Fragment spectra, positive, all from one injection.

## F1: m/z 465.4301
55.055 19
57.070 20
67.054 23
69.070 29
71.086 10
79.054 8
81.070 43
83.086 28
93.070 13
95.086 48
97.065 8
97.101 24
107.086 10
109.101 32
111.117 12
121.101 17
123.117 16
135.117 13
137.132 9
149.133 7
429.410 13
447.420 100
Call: Fragments: 447.420 C30H55O2+, 95.086 C7H11+. Ion formula C30H57O3+; adduct and structure open. Class: Fatty Acyls. tR 624 s.

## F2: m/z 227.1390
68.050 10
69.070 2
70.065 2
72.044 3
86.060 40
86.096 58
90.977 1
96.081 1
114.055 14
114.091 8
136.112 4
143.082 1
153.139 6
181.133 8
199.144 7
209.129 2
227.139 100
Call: Main product ions: 114.055 C5H8NO2+, 86.096 C5H12N+, 86.060 C4H8NO+, 68.050 C4H6N+. [M+H]+ of cyclo(L-Leu-L-4-Hyp) (C11H18N2O3); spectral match. O=C1NC(CC(C)C)C(=O)N2CC(O)CC12 Stereochemistry is not determined. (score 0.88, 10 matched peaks). tR 627 s.

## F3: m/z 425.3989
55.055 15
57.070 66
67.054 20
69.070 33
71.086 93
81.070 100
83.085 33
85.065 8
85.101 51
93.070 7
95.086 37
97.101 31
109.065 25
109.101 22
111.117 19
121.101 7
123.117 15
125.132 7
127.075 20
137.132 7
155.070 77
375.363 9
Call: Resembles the [M+H-H2O]+ spectrum of MG 22:0 (m/z 397.3676); the precursor differs by +C2H4. That gives C27H53O3+. The formula is firmer than the structure. tR 627 s.

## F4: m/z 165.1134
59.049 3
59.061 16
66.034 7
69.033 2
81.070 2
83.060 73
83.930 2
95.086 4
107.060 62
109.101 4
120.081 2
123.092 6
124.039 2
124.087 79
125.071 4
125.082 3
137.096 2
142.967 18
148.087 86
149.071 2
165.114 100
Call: Peaks explained: 148.087 C8H10N3+, 124.087 C6H10N3+. Ion formula C8H13N4+; adduct and structure open. tR 627 s.

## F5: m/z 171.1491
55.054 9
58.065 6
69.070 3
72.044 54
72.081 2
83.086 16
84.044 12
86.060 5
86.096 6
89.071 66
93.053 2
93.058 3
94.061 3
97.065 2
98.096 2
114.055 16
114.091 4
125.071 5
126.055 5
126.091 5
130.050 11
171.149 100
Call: Ion C9H19N2O+, likely [M+H]+ of C9H18N2O; structure open. tR 628 s.
Possible structures for C9H18N2O [M+H]+ (probability): 3-Cyclohexyl-1,1-dimethylurea, CN(C)C(=O)NC1CCCCC1, p=11% | other, p=89%

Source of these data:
Source: Ruegeria arenilitoris
Instrument: Q Exactive Plus
Preparation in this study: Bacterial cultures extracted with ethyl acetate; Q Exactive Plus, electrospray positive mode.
This injection: method: Q Exactive Plus, positive ESI; material: bacterial culture extract from marine coral isolate; extract: ethyl acetate
Project: 18 Bacterial Strains 03092020
